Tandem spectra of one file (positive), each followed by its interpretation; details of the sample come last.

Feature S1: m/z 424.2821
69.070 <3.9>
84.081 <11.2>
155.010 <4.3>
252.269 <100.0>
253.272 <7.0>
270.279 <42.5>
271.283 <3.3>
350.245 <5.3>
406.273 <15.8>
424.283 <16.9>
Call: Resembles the [M+H]+ spectrum of LPE O-16:1 (m/z 438.2979); the precursor differs by -CH2. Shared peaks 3, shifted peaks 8. So [M+H]+ of C20H42NO6P. Reads as one CH2 fewer (demethylated form or lower homolog). Eluted at 362 s.
Peak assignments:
  m/z 69.070 C5H9+
  m/z 84.081 C5H10N+
  m/z 155.010 C3H8O5P+
  m/z 252.269 C17H34N+
  m/z 270.279 C17H36NO+
  m/z 350.245 C17H37NO4P+
  m/z 406.273 C20H41NO5P+
  m/z 424.283 C20H43NO6P+ (precursor)

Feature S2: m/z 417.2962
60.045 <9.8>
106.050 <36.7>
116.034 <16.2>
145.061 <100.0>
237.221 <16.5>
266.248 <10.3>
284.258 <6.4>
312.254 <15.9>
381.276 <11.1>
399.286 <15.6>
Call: Likely formula C21H40N2O6 ([M+H]+, ion C21H41N2O6+). Likely class: Carboxylic acids and derivatives. Eluted at 363 s.
Peak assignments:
  m/z 60.045 C2H6NO+
  m/z 106.050 C3H8NO3+
  m/z 116.034 C4H6NO3+
  m/z 145.061 C5H9N2O3+
  m/z 237.221 C16H29O+
  m/z 266.248 C17H32NO+
  m/z 284.258 C17H34NO2+
  m/z 312.254 C18H34NO3+
  m/z 381.276 C21H37N2O4+
  m/z 399.286 C21H39N2O5+
Chance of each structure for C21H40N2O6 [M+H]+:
  CCCCCCCCCCCCCC(O)CC(=O)NCC(=O)NC(CO)C(=O)O (in silico) (15%)
  CC(C)CCCCCCCCCCC(O)CC(=O)NCC(=O)NC(CO)C(=O)O (in silico) (6%)
  other (79%)

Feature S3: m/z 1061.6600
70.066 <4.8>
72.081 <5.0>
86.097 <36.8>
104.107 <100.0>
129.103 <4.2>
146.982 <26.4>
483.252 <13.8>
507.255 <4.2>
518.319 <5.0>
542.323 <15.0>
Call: Ion formula C52H100N2NaO14P2+; adduct and structure open. Likely class: Glycerophospholipids. Eluted at 364 s.
Peak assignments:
  m/z 70.066 C4H8N+
  m/z 72.081 C4H10N+
  m/z 86.097 C5H12N+
  m/z 104.107 C5H14NO+
  m/z 129.103 C6H13N2O+
  m/z 146.982 C2H5NaO4P+

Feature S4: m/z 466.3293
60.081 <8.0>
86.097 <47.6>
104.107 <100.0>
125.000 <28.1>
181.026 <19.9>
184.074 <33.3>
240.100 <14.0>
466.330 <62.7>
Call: [M+H]+ of LPC O-15:1, C23H48NO6P. Eluted at 366 s.
Peak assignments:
  m/z 60.081 C3H10N+
  m/z 86.097 C5H12N+
  m/z 104.107 C5H14NO+
  m/z 125.000 C2H6O4P+
  m/z 181.026 C5H10O5P+
  m/z 184.074 C5H15NO4P+
  m/z 240.100 C8H19NO5P+
  m/z 466.330 C23H49NO6P+ (precursor)

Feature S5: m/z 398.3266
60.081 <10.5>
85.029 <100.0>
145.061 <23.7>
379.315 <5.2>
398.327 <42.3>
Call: Lipid: CAR 16:1 (C23H43NO4, [M+H]+). Eluted at 366 s.
Peak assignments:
  m/z 60.081 C3H10N+
  m/z 85.029 C4H5O2+
  m/z 398.327 C23H44NO4+ (precursor)

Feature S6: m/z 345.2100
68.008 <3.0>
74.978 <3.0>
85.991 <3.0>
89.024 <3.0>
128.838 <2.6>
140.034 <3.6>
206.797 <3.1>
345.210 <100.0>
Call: Not annotated. Eluted at 370 s.

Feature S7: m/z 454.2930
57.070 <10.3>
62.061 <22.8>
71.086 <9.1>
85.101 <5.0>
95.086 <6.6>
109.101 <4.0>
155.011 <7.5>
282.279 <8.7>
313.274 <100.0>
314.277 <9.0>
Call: [M+H]+ of LPE 16:0, C21H44NO7P (rule-based lipid annotation). Eluted at 371 s.
Peak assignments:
  m/z 57.070 C4H9+
  m/z 62.061 C2H8NO+
  m/z 71.086 C5H11+
  m/z 85.101 C6H13+
  m/z 95.086 C7H11+
  m/z 109.101 C8H13+
  m/z 155.011 C3H8O5P+
  m/z 282.279 C18H36NO+
  m/z 313.274 C19H37O3+

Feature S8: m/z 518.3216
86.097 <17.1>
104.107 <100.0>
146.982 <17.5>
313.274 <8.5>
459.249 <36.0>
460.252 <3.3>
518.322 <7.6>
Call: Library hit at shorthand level: LPC 16:0 | C24H50NO7P | [M+Na]+. Eluted at 372 s.
Peak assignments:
  m/z 86.097 C5H12N+
  m/z 104.107 C5H14NO+
  m/z 146.982 C2H5NaO4P+
  m/z 313.274 C19H37O3+
  m/z 459.249 C21H41NaO7P+
  m/z 518.322 C24H50NNaO7P+ (precursor)

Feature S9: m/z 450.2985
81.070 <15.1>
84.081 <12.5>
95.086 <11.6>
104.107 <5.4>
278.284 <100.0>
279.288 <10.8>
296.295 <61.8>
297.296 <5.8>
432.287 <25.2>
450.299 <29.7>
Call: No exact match. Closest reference: LPE O-18:2 ([M+H]+ 464.3136), shifted by -14.0157 (-CH2). 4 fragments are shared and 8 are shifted. That gives C22H44NO6P ([M+H]+). Probably one CH2 fewer (demethylated form or lower homolog); the site is not known. The link is tentative. Eluted at 374 s.
Peak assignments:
  m/z 81.070 C6H9+
  m/z 84.081 C5H10N+
  m/z 95.086 C7H11+
  m/z 278.284 C19H36N+
  m/z 296.295 C19H38NO+
  m/z 432.287 C22H43NO5P+
  m/z 450.299 C22H45NO6P+ (precursor)

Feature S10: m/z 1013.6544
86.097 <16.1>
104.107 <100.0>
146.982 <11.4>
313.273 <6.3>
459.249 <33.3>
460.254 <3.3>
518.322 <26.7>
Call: Ion formula C48H100N2NaO14P2+; adduct and structure open. Likely class: Glycerophospholipids. Eluted at 374 s.
Peak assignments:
  m/z 86.097 C5H12N+
  m/z 104.107 C5H14NO+
  m/z 146.982 C2H5NaO4P+
  m/z 313.273 C19H37O3+

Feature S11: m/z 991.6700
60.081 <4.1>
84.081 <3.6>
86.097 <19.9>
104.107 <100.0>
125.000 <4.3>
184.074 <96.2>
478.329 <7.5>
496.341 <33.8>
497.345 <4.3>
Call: Ion formula C48H101N2O14P2+; adduct and structure open. Likely class: Glycerophospholipids. Eluted at 375 s.
Peak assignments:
  m/z 60.081 C3H10N+
  m/z 86.097 C5H12N+
  m/z 104.107 C5H14NO+
  m/z 125.000 C2H6O4P+
  m/z 184.074 C5H15NO4P+
  m/z 478.329 C24H49NO6P+

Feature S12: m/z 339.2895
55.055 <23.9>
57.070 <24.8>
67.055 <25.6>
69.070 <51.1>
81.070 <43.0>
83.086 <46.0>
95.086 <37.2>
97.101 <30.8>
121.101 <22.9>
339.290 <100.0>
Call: Ion formula C21H39O3+; adduct and structure open. Likely class: Glycerolipids. Eluted at 375 s.
Peak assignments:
  m/z 55.055 C4H7+
  m/z 57.070 C4H9+
  m/z 67.055 C5H7+
  m/z 69.070 C5H9+
  m/z 81.070 C6H9+
  m/z 83.086 C6H11+
  m/z 95.086 C7H11+
  m/z 97.101 C7H13+
  m/z 121.101 C9H13+
  m/z 339.290 C21H39O3+ (precursor)

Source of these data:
Organism: Mus musculus
Instrument: Q Exactive
Material: colon
Extract: methanol-water (1:1)
Method: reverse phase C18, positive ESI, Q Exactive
Study: ABX 3D Mouse Plates 1-16
